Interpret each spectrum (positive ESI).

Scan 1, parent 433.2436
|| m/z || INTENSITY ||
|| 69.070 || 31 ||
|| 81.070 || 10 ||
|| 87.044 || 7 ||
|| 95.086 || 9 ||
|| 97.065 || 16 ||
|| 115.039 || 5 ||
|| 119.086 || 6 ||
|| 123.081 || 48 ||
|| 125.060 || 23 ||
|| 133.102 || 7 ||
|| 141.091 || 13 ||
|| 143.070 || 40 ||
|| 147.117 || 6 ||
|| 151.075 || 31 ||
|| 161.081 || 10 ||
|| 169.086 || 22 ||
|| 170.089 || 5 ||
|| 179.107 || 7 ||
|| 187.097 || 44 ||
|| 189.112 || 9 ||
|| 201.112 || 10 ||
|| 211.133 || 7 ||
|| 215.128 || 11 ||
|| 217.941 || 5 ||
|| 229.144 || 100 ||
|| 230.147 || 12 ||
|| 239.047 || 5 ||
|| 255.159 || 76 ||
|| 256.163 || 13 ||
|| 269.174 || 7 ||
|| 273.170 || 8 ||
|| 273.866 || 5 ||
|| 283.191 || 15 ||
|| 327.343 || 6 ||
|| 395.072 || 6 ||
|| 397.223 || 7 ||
The ion is C21H37O9+. Confidence 0.96. RT = 223 s.
Annotated peaks: 69.070 = C5H9+; 81.070 = C6H9+; 87.044 = C4H7O2+; 95.086 = C7H11+; 97.065 = C6H9O+; 115.039 = C5H7O3+; 119.086 = C9H11+; 123.081 = C8H11O+; 125.060 = C7H9O2+; 133.102 = C10H13+; 141.091 = C8H13O2+; 143.070 = C7H11O3+; 147.117 = C11H15+; 151.075 = C9H11O2+; 161.081 = C7H13O4+; 169.086 = C9H13O3+; 179.107 = C11H15O2+; 187.097 = C9H15O4+; 189.112 = C9H17O4+; 201.112 = C10H17O4+; 211.133 = C12H19O3+; 215.128 = C11H19O4+; 229.144 = C12H21O4+; 255.159 = C14H23O4+; 269.174 = C15H25O4+; 273.170 = C14H25O5+; 283.191 = C16H27O4+; 397.223 = C21H33O7+ (loss of 2 H2O)

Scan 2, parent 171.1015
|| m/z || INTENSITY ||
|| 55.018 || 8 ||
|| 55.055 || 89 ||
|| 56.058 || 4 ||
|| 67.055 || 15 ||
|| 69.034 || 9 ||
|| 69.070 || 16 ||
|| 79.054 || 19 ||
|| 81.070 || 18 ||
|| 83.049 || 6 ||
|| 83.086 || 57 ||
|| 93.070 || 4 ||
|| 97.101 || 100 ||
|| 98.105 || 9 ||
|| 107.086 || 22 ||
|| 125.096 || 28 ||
The ion is C9H15O3+. Likely class: Lactones. Confidence 1.00. RT = 224 s.
Annotated peaks: 55.018 = C3H3O+; 55.055 = C4H7+; 67.055 = C5H7+; 69.034 = C4H5O+; 69.070 = C5H9+; 79.054 = C6H7+ (loss of C3H8O3); 81.070 = C6H9+ (loss of C3H6O3); 83.049 = C5H7O+ (loss of C4H8O2); 83.086 = C6H11+ (loss of C3H4O3); 93.070 = C7H9+ (loss of C2H6O3); 97.101 = C7H13+ (loss of C2H2O3); 107.086 = C8H11+ (loss of CH2O2 + H2O); 125.096 = C8H13O+ (loss of CH2O2)

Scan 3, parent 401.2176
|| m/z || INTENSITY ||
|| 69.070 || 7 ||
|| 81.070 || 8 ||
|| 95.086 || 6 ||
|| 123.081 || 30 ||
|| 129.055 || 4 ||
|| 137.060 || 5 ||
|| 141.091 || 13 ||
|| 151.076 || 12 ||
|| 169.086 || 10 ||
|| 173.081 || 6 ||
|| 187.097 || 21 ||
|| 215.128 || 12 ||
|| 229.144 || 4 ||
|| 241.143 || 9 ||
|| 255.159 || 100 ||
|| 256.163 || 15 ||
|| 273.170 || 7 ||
Ion formula probably C20H33O8+. Confidence 0.67. RT = 243 s.
Annotated peaks: 69.070 = C5H9+; 81.070 = C6H9+; 95.086 = C7H11+; 123.081 = C8H11O+; 129.055 = C6H9O3+; 137.060 = C8H9O2+; 141.091 = C8H13O2+; 151.076 = C9H11O2+; 169.086 = C9H13O3+; 173.081 = C8H13O4+; 187.097 = C9H15O4+; 215.128 = C11H19O4+; 229.144 = C12H21O4+; 241.143 = C13H21O4+; 255.159 = C14H23O4+; 273.170 = C14H25O5+

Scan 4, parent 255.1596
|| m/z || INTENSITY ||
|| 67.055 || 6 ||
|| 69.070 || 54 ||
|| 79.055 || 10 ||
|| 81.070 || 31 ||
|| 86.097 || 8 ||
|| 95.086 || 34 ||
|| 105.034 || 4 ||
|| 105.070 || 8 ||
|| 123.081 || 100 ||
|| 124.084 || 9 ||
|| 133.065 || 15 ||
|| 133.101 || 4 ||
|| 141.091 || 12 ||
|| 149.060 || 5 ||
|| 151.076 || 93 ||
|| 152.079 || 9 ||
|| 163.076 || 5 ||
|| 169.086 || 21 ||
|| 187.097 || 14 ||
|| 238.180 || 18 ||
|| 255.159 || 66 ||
The ion is C14H23O4+. Confidence 0.99. RT = 216 s.
Annotated peaks: 67.055 = C5H7+; 69.070 = C5H9+; 79.055 = C6H7+; 81.070 = C6H9+; 95.086 = C7H11+; 105.034 = C7H5O+; 105.070 = C8H9+; 123.081 = C8H11O+; 133.065 = C9H9O+; 133.101 = C10H13+; 141.091 = C8H13O2+; 151.076 = C9H11O2+; 169.086 = C9H13O3+ (loss of C5H10O); 187.097 = C9H15O4+ (loss of C5H8); 255.159 = C14H23O4+ precursor

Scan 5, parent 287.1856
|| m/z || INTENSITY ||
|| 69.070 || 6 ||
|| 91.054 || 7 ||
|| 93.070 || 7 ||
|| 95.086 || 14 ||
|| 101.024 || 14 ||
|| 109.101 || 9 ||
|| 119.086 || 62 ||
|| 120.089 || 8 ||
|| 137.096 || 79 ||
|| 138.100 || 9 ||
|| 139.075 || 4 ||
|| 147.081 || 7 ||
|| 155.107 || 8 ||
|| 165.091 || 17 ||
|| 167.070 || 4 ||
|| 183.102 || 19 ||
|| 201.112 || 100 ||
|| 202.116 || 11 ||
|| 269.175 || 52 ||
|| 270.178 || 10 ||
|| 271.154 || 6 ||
Likely formula C15H26O5 ([M+H]+, ion C15H27O5+). Confidence 0.84. RT = 222 s.
Annotated peaks: 69.070 = C5H9+; 91.054 = C7H7+; 93.070 = C7H9+; 95.086 = C7H11+; 101.024 = C4H5O3+; 109.101 = C8H13+; 119.086 = C9H11+; 137.096 = C9H13O+; 139.075 = C8H11O2+; 147.081 = C10H11O+; 155.107 = C9H15O2+; 183.102 = C10H15O3+; 201.112 = C10H17O4+ (loss of C5H10O); 269.175 = C15H25O4+ (loss of H2O); 271.154 = C14H23O5+ (loss of CH4)

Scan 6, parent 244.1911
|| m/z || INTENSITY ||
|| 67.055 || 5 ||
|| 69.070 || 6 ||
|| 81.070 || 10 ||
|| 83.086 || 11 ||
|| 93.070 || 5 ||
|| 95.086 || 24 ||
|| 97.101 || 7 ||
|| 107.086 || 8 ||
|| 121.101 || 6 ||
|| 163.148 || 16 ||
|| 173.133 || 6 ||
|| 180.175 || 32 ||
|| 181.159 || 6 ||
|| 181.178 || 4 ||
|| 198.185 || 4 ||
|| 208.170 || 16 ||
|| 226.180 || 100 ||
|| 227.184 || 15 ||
Likely formula C13H25NO3 ([M+H]+, ion C13H26NO3+). Likely class: Fatty Acyls. Confidence 0.97. RT = 219 s.
Possible structures for C13H25NO3 [M+H]+ (probability): 0.21 13-amino-13-oxotridecanoic acid, NC(=O)CCCCCCCCCCCC(=O)O (in silico); 0.79 none of these
Annotated peaks: 67.055 = C5H7+; 69.070 = C5H9+; 81.070 = C6H9+; 83.086 = C6H11+; 93.070 = C7H9+; 95.086 = C7H11+; 97.101 = C7H13+; 107.086 = C8H11+; 121.101 = C9H13+; 163.148 = C12H19+ (loss of CH7NO3); 173.133 = C13H17+ (loss of H9NO3); 180.175 = C12H22N+ (loss of CH2O2 + H2O); 181.159 = C12H21O+ (loss of CH5NO2); 198.185 = C12H24NO+ (loss of CH2O2); 208.170 = C13H22NO+ (loss of 2 H2O); 226.180 = C13H24NO2+ (loss of H2O)

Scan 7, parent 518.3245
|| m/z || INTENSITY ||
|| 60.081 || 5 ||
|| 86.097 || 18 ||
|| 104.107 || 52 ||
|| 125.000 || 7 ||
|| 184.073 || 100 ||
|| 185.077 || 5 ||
Lipid: LPC 18:3 (C26H48NO7P, [M+H]+). RT = 280 s.
Annotated peaks: 60.081 = C3H10N+; 86.097 = C5H12N+; 104.107 = C5H14NO+; 125.000 = C2H6O4P+; 184.073 = C5H15NO4P+

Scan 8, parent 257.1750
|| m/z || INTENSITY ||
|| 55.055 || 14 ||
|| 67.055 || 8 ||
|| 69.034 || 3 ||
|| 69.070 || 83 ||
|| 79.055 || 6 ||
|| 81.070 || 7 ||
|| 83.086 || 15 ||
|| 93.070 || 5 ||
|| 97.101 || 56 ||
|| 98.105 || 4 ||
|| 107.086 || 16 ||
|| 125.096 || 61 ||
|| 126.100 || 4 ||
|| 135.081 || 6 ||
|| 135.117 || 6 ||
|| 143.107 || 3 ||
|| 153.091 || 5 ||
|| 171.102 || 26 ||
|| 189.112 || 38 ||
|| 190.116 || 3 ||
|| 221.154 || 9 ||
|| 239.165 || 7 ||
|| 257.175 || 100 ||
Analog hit: Azelaic acid | O=C(O)CCCCCCCC(=O)O | [M+H]+ | delta +68.0626 | +C5H8. Ion C14H25O4+, neutral C14H24O4. Treat the relationship as a lead only. RT = 226 s.
Annotated peaks: 55.055 = C4H7+; 67.055 = C5H7+; 69.034 = C4H5O+; 69.070 = C5H9+; 79.055 = C6H7+; 81.070 = C6H9+; 83.086 = C6H11+; 93.070 = C7H9+; 97.101 = C7H13+; 107.086 = C8H11+; 125.096 = C8H13O+; 135.081 = C9H11O+; 135.117 = C10H15+; 143.107 = C8H15O2+; 153.091 = C9H13O2+; 171.102 = C9H15O3+ (loss of C5H10O); 189.112 = C9H17O4+ (loss of C5H8); 221.154 = C14H21O2+ (loss of 2 H2O); 239.165 = C14H23O3+ (loss of H2O); 257.175 = C14H25O4+ precursor

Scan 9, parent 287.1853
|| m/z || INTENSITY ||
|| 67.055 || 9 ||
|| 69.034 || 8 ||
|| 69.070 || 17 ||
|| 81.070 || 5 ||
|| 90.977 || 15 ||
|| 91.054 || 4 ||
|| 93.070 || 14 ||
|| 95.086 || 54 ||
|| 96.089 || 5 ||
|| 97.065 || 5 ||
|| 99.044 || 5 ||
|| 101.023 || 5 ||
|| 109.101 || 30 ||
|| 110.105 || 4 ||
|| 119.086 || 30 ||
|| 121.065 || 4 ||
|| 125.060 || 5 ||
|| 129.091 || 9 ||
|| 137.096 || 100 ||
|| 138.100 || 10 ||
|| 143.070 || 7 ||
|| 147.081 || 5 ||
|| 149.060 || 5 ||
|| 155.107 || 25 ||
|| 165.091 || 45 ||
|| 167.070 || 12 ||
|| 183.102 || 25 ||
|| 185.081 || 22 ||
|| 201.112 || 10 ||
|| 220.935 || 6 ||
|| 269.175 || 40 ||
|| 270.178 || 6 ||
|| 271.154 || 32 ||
Likely formula C15H26O5 ([M+H]+, ion C15H27O5+). Confidence 0.82. RT = 234 s.
Annotated peaks: 67.055 = C5H7+; 69.034 = C4H5O+; 69.070 = C5H9+; 81.070 = C6H9+; 91.054 = C7H7+; 93.070 = C7H9+; 95.086 = C7H11+; 97.065 = C6H9O+; 99.044 = C5H7O2+; 101.023 = C4H5O3+; 109.101 = C8H13+; 119.086 = C9H11+; 121.065 = C8H9O+; 125.060 = C7H9O2+; 129.091 = C7H13O2+; 137.096 = C9H13O+; 143.070 = C7H11O3+; 147.081 = C10H11O+; 149.060 = C9H9O2+; 155.107 = C9H15O2+; 183.102 = C10H15O3+; 185.081 = C9H13O4+; 201.112 = C10H17O4+ (loss of C5H10O); 269.175 = C15H25O4+ (loss of H2O); 271.154 = C14H23O5+ (loss of CH4)

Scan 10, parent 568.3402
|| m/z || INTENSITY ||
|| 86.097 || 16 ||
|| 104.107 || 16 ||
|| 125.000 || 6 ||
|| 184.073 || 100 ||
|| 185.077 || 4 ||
Fragments are those of a lysophosphatidylcholine. Mass fits LPC 22:6, C30H50NO7P, as [M+H]+. RT = 292 s.
Annotated peaks: 86.097 = C5H12N+; 104.107 = C5H14NO+; 125.000 = C2H6O4P+; 184.073 = C5H15NO4P+

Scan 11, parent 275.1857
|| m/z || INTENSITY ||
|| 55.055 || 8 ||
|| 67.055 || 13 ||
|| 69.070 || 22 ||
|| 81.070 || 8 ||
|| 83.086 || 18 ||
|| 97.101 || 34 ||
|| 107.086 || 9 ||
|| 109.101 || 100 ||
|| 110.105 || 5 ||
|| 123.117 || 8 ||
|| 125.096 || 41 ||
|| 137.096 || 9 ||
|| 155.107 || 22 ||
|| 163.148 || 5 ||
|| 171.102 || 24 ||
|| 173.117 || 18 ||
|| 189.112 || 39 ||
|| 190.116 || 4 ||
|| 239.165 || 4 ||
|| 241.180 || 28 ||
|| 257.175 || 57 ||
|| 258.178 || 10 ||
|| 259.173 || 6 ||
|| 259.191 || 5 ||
Likely formula C14H26O5 ([M+H]+, ion C14H27O5+). Confidence 0.94. RT = 236 s.
Possible structures for C14H26O5 [M+H]+ (probability): 0.32 neopentyl glycol azelate, CC(C)(CO)COC(=O)CCCCCCCC(=O)O; 0.68 none of these
Annotated peaks: 55.055 = C4H7+; 67.055 = C5H7+; 69.070 = C5H9+; 81.070 = C6H9+; 83.086 = C6H11+; 97.101 = C7H13+; 107.086 = C8H11+; 109.101 = C8H13+; 123.117 = C9H15+; 125.096 = C8H13O+; 137.096 = C9H13O+; 155.107 = C9H15O2+; 163.148 = C12H19+; 171.102 = C9H15O3+; 173.117 = C9H17O3+; 189.112 = C9H17O4+ (loss of C5H10O); 239.165 = C14H23O3+ (loss of 2 H2O); 257.175 = C14H25O4+ (loss of H2O)

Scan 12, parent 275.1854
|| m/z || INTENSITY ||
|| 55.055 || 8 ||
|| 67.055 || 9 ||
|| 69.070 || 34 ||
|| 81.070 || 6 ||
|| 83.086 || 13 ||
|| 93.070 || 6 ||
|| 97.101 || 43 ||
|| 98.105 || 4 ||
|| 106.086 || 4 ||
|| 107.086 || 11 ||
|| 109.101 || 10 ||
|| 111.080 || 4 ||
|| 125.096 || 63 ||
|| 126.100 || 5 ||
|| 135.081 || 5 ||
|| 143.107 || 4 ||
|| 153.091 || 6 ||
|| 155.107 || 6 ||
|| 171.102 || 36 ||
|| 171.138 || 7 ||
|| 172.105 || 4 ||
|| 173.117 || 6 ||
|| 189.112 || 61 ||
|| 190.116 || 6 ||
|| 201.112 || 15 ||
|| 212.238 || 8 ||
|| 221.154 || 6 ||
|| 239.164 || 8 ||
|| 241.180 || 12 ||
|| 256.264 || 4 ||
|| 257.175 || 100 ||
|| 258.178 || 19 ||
Likely formula C14H26O5 ([M+H]+, ion C14H27O5+). Likely class: Hydroxy acids and derivatives. Confidence 0.98. RT = 248 s.
Possible structures for C14H26O5 [M+H]+ (probability): 0.30 neopentyl glycol azelate, CC(C)(CO)COC(=O)CCCCCCCC(=O)O; 0.09 9-(5-hydroxypentoxy)-9-oxononanoic acid, O=C(O)CCCCCCCC(=O)OCCCCCO; 0.61 none of these
Annotated peaks: 55.055 = C4H7+; 67.055 = C5H7+; 69.070 = C5H9+; 81.070 = C6H9+; 83.086 = C6H11+; 93.070 = C7H9+; 97.101 = C7H13+; 107.086 = C8H11+; 109.101 = C8H13+; 111.080 = C7H11O+; 125.096 = C8H13O+; 135.081 = C9H11O+; 143.107 = C8H15O2+; 155.107 = C9H15O2+; 171.102 = C9H15O3+; 171.138 = C10H19O2+; 173.117 = C9H17O3+; 189.112 = C9H17O4+ (loss of C5H10O); 201.112 = C10H17O4+ (loss of C4H10O); 221.154 = C14H21O2+ (loss of 3 H2O); 239.164 = C14H23O3+ (loss of 2 H2O); 257.175 = C14H25O4+ (loss of H2O)

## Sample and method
Sample origin: Mus musculus
Instrument: Q Exactive
Run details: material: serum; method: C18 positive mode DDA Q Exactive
Dataset: Maternal Infant Mouse Antibiotics
